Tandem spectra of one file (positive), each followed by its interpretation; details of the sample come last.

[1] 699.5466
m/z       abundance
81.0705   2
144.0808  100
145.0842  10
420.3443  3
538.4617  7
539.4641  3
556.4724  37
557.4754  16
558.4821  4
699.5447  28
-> Unknown. Observed at 6.9 min.

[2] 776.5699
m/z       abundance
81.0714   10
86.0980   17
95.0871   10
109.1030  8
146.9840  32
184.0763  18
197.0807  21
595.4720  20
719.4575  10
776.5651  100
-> No confident match or formula. Observed at 7.0 min.

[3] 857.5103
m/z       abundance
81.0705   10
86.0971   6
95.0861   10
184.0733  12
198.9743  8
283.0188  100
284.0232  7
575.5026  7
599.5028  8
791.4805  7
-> Ion C43H79NaO13P+, likely [M+Na]+ of C43H79O13P; structure open. Likely class: Glycerophospholipids. (p = 0.93). Observed at 7.8 min.
Peak formulas, by exact mass: 81.0705 = C6H9+; 95.0861 = C7H11+; 184.0733 = C9H12O4+•; 283.0188 = C6H13NaO9P+

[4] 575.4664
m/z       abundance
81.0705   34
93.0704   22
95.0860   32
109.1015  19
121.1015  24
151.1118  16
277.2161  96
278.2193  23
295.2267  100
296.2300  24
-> C36H63O5+ fits the precursor and fragments; [M+H]+ of C36H62O5. Structure not assigned. Observed at 6.5 min.
Peak formulas, by exact mass: 81.0705 = C6H9+; 93.0704 = C7H9+; 95.0860 = C7H11+; 109.1015 = C8H13+; 121.1015 = C9H13+; 151.1118 = C10H15O+; 277.2161 = C18H29O2+; 295.2267 = C18H31O3+

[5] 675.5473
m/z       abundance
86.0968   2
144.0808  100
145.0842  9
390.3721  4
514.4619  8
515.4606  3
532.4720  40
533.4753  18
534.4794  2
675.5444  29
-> Not annotated. Observed at 7.4 min.

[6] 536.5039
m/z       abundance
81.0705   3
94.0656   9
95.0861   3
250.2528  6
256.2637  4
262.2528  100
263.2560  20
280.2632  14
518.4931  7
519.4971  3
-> Ion C34H66NO3+, likely [M+H]+ of C34H65NO3; structure open. Likely class: Sphingolipids. (p = 0.96). Observed at 7.3 min.
Peak formulas, by exact mass: 94.0656 = C6H8N+; 250.2528 = C17H32N+; 262.2528 = C18H32N+; 280.2632 = C18H34NO+; 518.4931 = C34H64NO2+ (H2O lost)

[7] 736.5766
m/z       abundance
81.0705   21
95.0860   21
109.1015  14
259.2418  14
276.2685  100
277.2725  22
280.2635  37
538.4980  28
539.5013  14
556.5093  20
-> Ion C43H78NO8+, likely [M+H]+ of C43H77NO8; structure open. (p = 0.93). Observed at 6.8 min.
Peak formulas, by exact mass: 81.0705 = C6H9+; 95.0860 = C7H11+; 109.1015 = C8H13+; 259.2418 = C19H31+; 276.2685 = C19H34N+; 280.2635 = C18H34NO+; 538.4980 = C37H64NO+; 556.5093 = C37H66NO2+

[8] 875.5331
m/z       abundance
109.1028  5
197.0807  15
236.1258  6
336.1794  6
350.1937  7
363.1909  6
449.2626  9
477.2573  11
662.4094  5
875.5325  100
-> No annotation. Observed at 6.4 min.

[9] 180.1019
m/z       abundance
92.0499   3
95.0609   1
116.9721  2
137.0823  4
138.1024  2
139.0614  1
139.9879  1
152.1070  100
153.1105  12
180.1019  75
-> fusaric acid, CCCCc1ccc(C(=O)O)nc1 or a close isomer (C10H13NO2, [M+H]+). Likely class: Pyridines and derivatives. (p = 0.93). Observed at 6.6 min.
Candidates for C10H13NO2 [M+H]+, with the chance of each: fusaric acid, CCCCc1ccc(C(=O)O)nc1 0.48; something else 0.52
Peak formulas, by exact mass: 152.1070 = C9H14NO+ (CO lost); 180.1019 = precursor

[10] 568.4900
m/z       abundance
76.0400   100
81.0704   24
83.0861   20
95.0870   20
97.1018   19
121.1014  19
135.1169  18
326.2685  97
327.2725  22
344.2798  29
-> Ion C34H66NO5+, likely [M+H]+ of C34H65NO5; structure open. Likely class: Carboxylic acids and derivatives. (p = 0.99). Observed at 7.4 min.
Candidates for C34H65NO5 [M+H]+, with the chance of each: CC(C)CCCCCCCCCCCC(=O)OC(CCCCCCCCCCCC(C)C)CC(=O)NCC(=O)O 0.48; something else 0.52
Peak formulas, by exact mass: 76.0400 = C2H6NO2+; 81.0704 = C6H9+; 83.0861 = C6H11+; 97.1018 = C7H13+; 121.1014 = C9H13+; 135.1169 = C10H15+; 326.2685 = C19H36NO3+; 344.2798 = C19H38NO4+

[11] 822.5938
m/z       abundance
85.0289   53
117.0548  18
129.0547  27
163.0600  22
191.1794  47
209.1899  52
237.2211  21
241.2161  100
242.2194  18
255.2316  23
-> Ion C43H84NO13+, likely [M+NH4]+ of C43H80O13; structure open. (p = 0.93). Observed at 6.6 min.
Peak formulas, by exact mass: 85.0289 = C4H5O2+; 117.0548 = C5H9O3+; 129.0547 = C6H9O3+; 163.0600 = C6H11O5+; 191.1794 = C14H23+; 209.1899 = C14H25O+; 237.2211 = C16H29O+; 241.2161 = C15H29O2+; 255.2316 = C16H31O2+

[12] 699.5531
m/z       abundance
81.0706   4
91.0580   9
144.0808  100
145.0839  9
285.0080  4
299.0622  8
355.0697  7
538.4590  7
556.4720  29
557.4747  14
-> No confident match or formula. Observed at 7.2 min.

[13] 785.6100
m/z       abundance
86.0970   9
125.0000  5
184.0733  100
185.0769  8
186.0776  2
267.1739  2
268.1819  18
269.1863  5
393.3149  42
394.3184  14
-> No annotation. Observed at 6.6 min.

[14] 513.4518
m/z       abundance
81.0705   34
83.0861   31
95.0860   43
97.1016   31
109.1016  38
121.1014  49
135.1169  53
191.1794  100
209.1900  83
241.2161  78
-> Ion formula probably C31H61O5+. (p = 0.75). Observed at 6.5 min.
Peak formulas, by exact mass: 81.0705 = C6H9+; 83.0861 = C6H11+; 95.0860 = C7H11+; 97.1016 = C7H13+; 109.1016 = C8H13+; 121.1014 = C9H13+; 135.1169 = C10H15+; 191.1794 = C14H23+; 209.1900 = C14H25O+; 241.2161 = C15H29O2+

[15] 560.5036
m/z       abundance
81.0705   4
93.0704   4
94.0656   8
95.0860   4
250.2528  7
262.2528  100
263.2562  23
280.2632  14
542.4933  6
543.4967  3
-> Ion C36H66NO3+, likely [M+H]+ of C36H65NO3; structure open. Likely class: Sphingolipids. (p = 0.96). Observed at 6.7 min.
Peak formulas, by exact mass: 81.0705 = C6H9+; 94.0656 = C6H8N+; 95.0860 = C7H11+; 250.2528 = C17H32N+; 262.2528 = C18H32N+; 280.2632 = C18H34NO+; 542.4933 = C36H64NO2+ (H2O lost)

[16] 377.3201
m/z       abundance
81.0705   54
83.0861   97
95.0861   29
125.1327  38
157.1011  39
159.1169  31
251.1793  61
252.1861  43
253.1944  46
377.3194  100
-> The ion is C28H41+. Likely class: Steroids and steroid derivatives. (p = 0.94). Observed at 6.6 min.
Candidates, with the chance of each: CC(C)C(C)C=CC(C)C1CCC2C3=CC=C4C=CCCC4(C)C3=CCC21C as [M+H]+ 0.10; 1alpha-hydroxyvitamin D2, C=C1C(=CC=C2CCCC3(C)C2CCC3C(C)C=CC(C)C(C)C)CC(O)CC1O as [M+H-2H2O]+ 0.03; something else 0.87
Peak formulas, by exact mass: 81.0705 = C6H9+; 83.0861 = C6H11+; 95.0861 = C7H11+; 125.1327 = C9H17+; 157.1011 = C12H13+; 159.1169 = C12H15+; 251.1793 = C19H23+; 377.3194 = precursor

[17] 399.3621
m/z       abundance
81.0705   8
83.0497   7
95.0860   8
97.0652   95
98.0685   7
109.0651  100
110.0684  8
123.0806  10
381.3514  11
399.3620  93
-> The ion is C28H47O+. Likely class: Steroids and steroid derivatives. (p = 1.00). Observed at 7.2 min.
Peak formulas, by exact mass: 81.0705 = C6H9+; 83.0497 = C5H7O+; 95.0860 = C7H11+; 97.0652 = C6H9O+; 109.0651 = C7H9O+; 123.0806 = C8H11O+; 381.3514 = C28H45+ (H2O lost); 399.3620 = precursor

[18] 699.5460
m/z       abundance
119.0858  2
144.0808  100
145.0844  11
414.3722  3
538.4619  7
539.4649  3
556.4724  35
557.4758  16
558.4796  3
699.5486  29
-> Unassigned. Observed at 6.7 min.

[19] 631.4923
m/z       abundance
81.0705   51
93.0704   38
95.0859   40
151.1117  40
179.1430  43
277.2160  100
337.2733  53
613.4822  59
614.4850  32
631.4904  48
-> The ion is C39H67O6+. Likely class: Glycerolipids. (p = 0.97). Observed at 6.5 min.
Peak formulas, by exact mass: 81.0705 = C6H9+; 93.0704 = C7H9+; 95.0859 = C7H11+; 151.1117 = C10H15O+; 179.1430 = C12H19O+; 277.2160 = C18H29O2+; 337.2733 = C21H37O3+; 613.4822 = C39H65O5+ (H2O lost); 631.4904 = precursor

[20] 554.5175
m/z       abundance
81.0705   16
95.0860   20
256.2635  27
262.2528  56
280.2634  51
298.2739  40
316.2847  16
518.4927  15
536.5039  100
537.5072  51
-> Ion C34H68NO4+, likely [M+H]+ of C34H67NO4; structure open. Likely class: Sphingolipids. (p = 0.95). Observed at 6.9 min.
Peak formulas, by exact mass: 81.0705 = C6H9+; 95.0860 = C7H11+; 256.2635 = C16H34NO+; 262.2528 = C18H32N+; 280.2634 = C18H34NO+; 298.2739 = C18H36NO2+; 316.2847 = C18H38NO3+; 518.4927 = C34H64NO2+ (2 H2O lost); 536.5039 = C34H66NO3+ (H2O lost)

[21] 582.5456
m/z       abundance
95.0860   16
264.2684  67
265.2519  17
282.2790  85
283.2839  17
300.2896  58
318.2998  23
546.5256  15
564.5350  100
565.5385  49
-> The ion is C36H72NO4+. Likely class: Sphingolipids. (p = 1.00). Observed at 7.4 min.
Peak formulas, by exact mass: 95.0860 = C7H11+; 264.2684 = C18H34N+; 282.2790 = C18H36NO+; 300.2896 = C18H38NO2+; 318.2998 = C18H40NO3+; 546.5256 = C36H68NO2+ (2 H2O lost); 564.5350 = C36H70NO3+ (H2O lost)

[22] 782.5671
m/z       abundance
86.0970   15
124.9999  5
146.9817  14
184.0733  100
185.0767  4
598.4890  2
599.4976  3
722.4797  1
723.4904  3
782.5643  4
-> The ion is C42H82NNaO8P+. Likely class: Glycerophospholipids. (p = 0.95). Observed at 7.7 min.
Peak formulas, by exact mass: 86.0970 = C5H12N+; 146.9817 = C2H5NaO4P+; 782.5643 = precursor

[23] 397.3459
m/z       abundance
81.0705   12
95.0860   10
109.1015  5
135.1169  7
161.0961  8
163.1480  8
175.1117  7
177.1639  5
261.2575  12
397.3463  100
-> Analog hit: Cholest-4,6-Dien-3-One | CC(C)CCCC(C)C1CCC2C3C=CC4=CC(=O)CCC4(C)C3CCC12C | [M+H]+ | delta +14.0157 | +CH2. That gives C28H44O ([M+H]+). Suggests one more CH2 (methylated form or homolog). The scaffold is a hypothesis. Observed at 7.0 min.
Peak formulas, by exact mass: 81.0705 = C6H9+; 95.0860 = C7H11+; 109.1015 = C8H13+; 135.1169 = C10H15+; 161.0961 = C11H13O+; 163.1480 = C12H19+; 175.1117 = C12H15O+; 177.1639 = C13H21+; 261.2575 = C19H33+; 397.3463 = precursor

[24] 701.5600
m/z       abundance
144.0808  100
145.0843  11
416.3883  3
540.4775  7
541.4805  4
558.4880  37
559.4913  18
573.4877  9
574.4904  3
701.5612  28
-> Not annotated. Observed at 7.5 min.

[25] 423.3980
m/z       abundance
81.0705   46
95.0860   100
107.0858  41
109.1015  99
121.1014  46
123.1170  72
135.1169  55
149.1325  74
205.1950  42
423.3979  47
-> The ion is C31H51+. (p = 0.92). Observed at 7.7 min.
Peak formulas, by exact mass: 81.0705 = C6H9+; 95.0860 = C7H11+; 107.0858 = C8H11+; 109.1015 = C8H13+; 121.1014 = C9H13+; 123.1170 = C9H15+; 135.1169 = C10H15+; 149.1325 = C11H17+; 205.1950 = C15H25+; 423.3979 = precursor

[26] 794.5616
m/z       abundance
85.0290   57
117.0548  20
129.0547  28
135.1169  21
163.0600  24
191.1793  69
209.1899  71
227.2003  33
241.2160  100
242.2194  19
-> Ion C41H80NO13+, likely [M+NH4]+ of C41H76O13; structure open. (p = 0.99). Observed at 6.4 min.
Peak formulas, by exact mass: 85.0290 = C4H5O2+; 117.0548 = C5H9O3+; 129.0547 = C6H9O3+; 135.1169 = C10H15+; 163.0600 = C6H11O5+; 191.1793 = C14H23+; 209.1899 = C14H25O+; 227.2003 = C14H27O2+; 241.2160 = C15H29O2+

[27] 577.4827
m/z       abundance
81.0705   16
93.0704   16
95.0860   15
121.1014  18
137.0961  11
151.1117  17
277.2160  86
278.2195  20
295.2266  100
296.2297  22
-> The ion is C36H65O5+. Another ion of the same compound would help confirm this. (p = 0.91). Observed at 6.9 min.
Peak formulas, by exact mass: 81.0705 = C6H9+; 93.0704 = C7H9+; 95.0860 = C7H11+; 121.1014 = C9H13+; 137.0961 = C9H13O+; 151.1117 = C10H15O+; 277.2160 = C18H29O2+; 295.2266 = C18H31O3+

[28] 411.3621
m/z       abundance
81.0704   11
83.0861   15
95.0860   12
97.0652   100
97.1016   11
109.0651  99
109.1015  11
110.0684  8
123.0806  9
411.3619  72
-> Level 3: related to the [M+H]+ ion of Brassicasterol, CC(C)C(C)C=CC(C)C1CCC2C3CC=C4CC(O)CCC4(C)C3CCC12C, with +C (+12.0000 Da). That gives C29H46O ([M+H]+). Treat the relationship as a lead only. Observed at 7.0 min.
Peak formulas, by exact mass: 81.0704 = C6H9+; 83.0861 = C6H11+; 95.0860 = C7H11+; 97.0652 = C6H9O+; 97.1016 = C7H13+; 109.0651 = C7H9O+; 109.1015 = C8H13+; 123.0806 = C8H11O+; 411.3619 = precursor

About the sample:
Source: Zea mays
Mass spectrometer: Q-Exactive
Study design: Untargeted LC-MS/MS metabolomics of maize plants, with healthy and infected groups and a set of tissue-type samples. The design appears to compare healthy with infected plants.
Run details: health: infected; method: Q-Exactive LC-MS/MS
Dataset: 3D-Maize I
Keywords: Maize, Metabolomics, LC-MS/MS
